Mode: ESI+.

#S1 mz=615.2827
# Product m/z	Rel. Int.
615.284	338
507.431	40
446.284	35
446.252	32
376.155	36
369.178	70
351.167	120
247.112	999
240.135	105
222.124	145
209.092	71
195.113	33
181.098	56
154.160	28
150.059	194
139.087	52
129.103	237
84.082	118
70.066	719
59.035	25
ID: Main product ions: 240.135 C11H18N3O3+, 222.124 C11H16N3O2+, 150.059 C5H12NO2S+, 129.103 C6H13N2O+, 84.082 C5H10N+, 70.066 C4H8N+. Ion C26H43N6O9S+, likely [M+H]+ of C26H42N6O9S; structure open. Likely class: Polypeptides. Confidence 0.96. Retention time: 4.8 min.
Chance of each structure for C26H42N6O9S [M+H]+: CSCCC(NC(=O)C1CCCN1C(=O)C(CCC(=O)O)NC(=O)C(CCCCN)NC(=O)C1CCC(=O)N1)C(=O)O (in silico), p=0.21 | other, p=0.79

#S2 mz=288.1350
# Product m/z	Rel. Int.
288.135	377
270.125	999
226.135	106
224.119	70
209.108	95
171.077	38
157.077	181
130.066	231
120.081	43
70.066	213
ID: Fragments: 270.125 C15H16N3O2+, 130.066 C9H8N+, 70.066 C4H8N+. Composition C15H18N3O3+; not identified further. Confidence 0.99. Retention time: 4.8 min.

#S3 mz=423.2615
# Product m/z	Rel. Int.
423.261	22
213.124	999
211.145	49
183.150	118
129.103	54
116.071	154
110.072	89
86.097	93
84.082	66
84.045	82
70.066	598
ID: Fragments: 213.124 C10H17N2O3+, 70.066 C4H8N+. Ion C21H35N4O5+, likely [M+H]+ of C21H34N4O5; structure open. Likely class: Polypeptides. Confidence 0.95. Retention time: 4.8 min.
Chance of each structure for C21H34N4O5 [M+H]+: CC(C)CC(NC(=O)C1CCCN1)C(=O)N1CCCC1C(=O)N1CCCC1C(=O)O (in silico), p=0.07 | CCC(C)C(NC(=O)C1CCCN1)C(=O)N1CCCC1C(=O)N1CCCC1C(=O)O (in silico), p=0.06 | other, p=0.87

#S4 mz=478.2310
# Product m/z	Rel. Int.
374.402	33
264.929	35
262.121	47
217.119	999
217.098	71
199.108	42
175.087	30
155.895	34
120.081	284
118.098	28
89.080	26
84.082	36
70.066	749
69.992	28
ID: Main product ions: 217.119 C9H17N2O4+, 70.066 C4H8N+. Ion C22H32N5O7+, likely [M+H]+ of C22H31N5O7; structure open. Likely class: Polypeptides. Confidence 0.99. Retention time: 4.8 min.
Chance of each structure for C22H31N5O7 [M+H]+: CC(O)C(NC(=O)C1CCCN1C(=O)C(CC(N)=O)NC(=O)C(N)Cc1ccccc1)C(=O)O (in silico), p=0.20 | other, p=0.80

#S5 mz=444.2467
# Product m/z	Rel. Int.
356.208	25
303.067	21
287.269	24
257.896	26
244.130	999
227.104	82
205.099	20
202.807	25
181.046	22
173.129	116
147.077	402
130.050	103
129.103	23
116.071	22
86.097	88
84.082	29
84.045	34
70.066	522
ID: Fragments: 244.130 C10H18N3O4+, 70.066 C4H8N+. Ion C19H34N5O7+, likely [M+H]+ of C19H33N5O7; structure open. Confidence 0.96. Retention time: 4.9 min.

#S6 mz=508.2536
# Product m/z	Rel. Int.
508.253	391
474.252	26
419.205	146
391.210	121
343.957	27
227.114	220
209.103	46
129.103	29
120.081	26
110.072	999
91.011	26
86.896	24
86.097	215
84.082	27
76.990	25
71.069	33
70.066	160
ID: Ion C22H34N7O7+, likely [M+H]+ of C22H33N7O7; structure open. Likely class: Polypeptides. Confidence 0.94. Retention time: 5.0 min.
Chance of each structure for C22H33N7O7 [M+H]+: CCC(C)C(NC(=O)CNC(=O)C1CCC(=O)N1)C(=O)NC(Cc1cnc[nH]1)C(=O)NC(C)C(=O)O (in silico), p=0.21 | other, p=0.79

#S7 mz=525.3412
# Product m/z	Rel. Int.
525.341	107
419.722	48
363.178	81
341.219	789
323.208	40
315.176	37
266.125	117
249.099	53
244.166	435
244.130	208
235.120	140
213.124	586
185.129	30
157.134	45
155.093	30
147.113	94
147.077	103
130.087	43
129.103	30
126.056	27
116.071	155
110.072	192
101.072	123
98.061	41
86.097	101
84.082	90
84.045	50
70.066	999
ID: Peaks explained: 341.219 C16H29N4O4+, 70.066 C4H8N+. Ion C25H45N6O6+, likely [M+H]+ of C25H44N6O6; structure open. Likely class: Polypeptides. Confidence 0.92. Retention time: 5.1 min.
Chance of each structure for C25H44N6O6 [M+H]+: CCC(C)C(NC(=O)C(C)N)C(=O)N1CCCC1C(=O)N1CCCC1C(=O)NC(CCCCN)C(=O)O (in silico), p=0.15 | CC(C)CC(NC(=O)C(C)N)C(=O)N1CCCC1C(=O)N1CCCC1C(=O)NC(CCCCN)C(=O)O (in silico), p=0.09 | other, p=0.76

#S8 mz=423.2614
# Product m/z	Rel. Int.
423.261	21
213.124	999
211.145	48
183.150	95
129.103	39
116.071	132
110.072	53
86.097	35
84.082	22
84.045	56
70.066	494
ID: Fragments: 213.124 C10H17N2O3+, 116.071 C5H10NO2+, 70.066 C4H8N+. Ion C21H35N4O5+, likely [M+H]+ of C21H34N4O5; structure open. Confidence 0.96. Retention time: 5.2 min.
Chance of each structure for C21H34N4O5 [M+H]+: CC(C)CC(NC(=O)C1CCCN1)C(=O)N1CCCC1C(=O)N1CCCC1C(=O)O (in silico), p=0.07 | CCC(C)C(NC(=O)C1CCCN1)C(=O)N1CCCC1C(=O)N1CCCC1C(=O)O (in silico), p=0.06 | other, p=0.87

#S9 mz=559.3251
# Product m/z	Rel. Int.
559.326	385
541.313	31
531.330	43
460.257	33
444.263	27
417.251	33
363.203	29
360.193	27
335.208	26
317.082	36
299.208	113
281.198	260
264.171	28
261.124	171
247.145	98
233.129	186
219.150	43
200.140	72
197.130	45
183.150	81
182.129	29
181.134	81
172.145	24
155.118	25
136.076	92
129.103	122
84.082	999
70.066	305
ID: Ion C28H43N6O6+, likely [M+H]+ of C28H42N6O6; structure open. Likely class: Carboxylic acids and derivatives. Confidence 0.96. Retention time: 5.2 min.
Chance of each structure for C28H42N6O6 [M+H]+: CC1NC(=O)C(CCCCN)NC(=O)C(Cc2ccc(O)cc2)NC(=O)C2CCCN2C(=O)C(C(C)C)NC1=O (in silico), p=0.08 | CC1NC(=O)C(Cc2ccc(O)cc2)NC(=O)C2CCCN2C(=O)C(C(C)C)NC(=O)C(CCCCN)NC1=O (in silico), p=0.03 | other, p=0.89

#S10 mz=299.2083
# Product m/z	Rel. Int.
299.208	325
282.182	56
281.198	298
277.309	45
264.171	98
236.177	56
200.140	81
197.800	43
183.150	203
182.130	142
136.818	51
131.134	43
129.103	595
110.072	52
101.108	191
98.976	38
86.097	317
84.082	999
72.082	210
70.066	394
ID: Composition C14H27N4O3+; not identified further. Confidence 0.98. Retention time: 5.2 min.
Chance of each structure for C14H28N4O4 [M+H-H2O]+: Lys-Ala-Val, CC(NC(=O)C(N)CCCCN)C(=O)NC(C(=O)O)C(C)C, p=0.10 | other, p=0.90

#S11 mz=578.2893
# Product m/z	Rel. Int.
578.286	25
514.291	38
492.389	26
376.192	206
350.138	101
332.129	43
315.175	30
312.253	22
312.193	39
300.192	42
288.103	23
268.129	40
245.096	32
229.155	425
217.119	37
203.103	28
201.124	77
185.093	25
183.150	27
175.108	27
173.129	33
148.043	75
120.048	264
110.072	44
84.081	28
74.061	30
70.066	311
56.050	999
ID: Peaks explained: 229.155 C11H21N2O3+, 70.066 C4H8N+, 56.050 C3H6N+. Ion C24H44N5O9S+, likely [M+H]+ of C24H43N5O9S; structure open. Likely class: Polypeptides. Confidence 0.96. Retention time: 5.2 min.
Chance of each structure for C24H43N5O9S [M+H]+: CC(C)CC(NC(=O)C1CCCN1C(=O)C(CCS(C)=O)NC(=O)C(NC(=O)C(N)C(C)O)C(C)O)C(=O)O (in silico), p=0.10 | CCC(C)C(NC(=O)C1CCCN1C(=O)C(CCS(C)=O)NC(=O)C(NC(=O)C(N)C(C)O)C(C)O)C(=O)O (in silico), p=0.03 | other, p=0.87

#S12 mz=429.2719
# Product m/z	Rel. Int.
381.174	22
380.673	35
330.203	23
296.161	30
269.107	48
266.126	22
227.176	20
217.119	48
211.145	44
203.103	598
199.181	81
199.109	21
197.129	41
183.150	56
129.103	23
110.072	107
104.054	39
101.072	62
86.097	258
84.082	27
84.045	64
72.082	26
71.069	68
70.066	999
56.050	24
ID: Ion C20H37N4O6+, likely [M+H]+ of C20H36N4O6; structure open. Likely class: Polypeptides. Confidence 0.97. Retention time: 5.3 min.

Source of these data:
Species: Rahnella aquatilis
MS platform: Q Exactive
Preparation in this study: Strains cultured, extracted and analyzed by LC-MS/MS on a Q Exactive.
This injection: strain: DSM 4594
Project: Tiny Earth JGI strains Batch 1
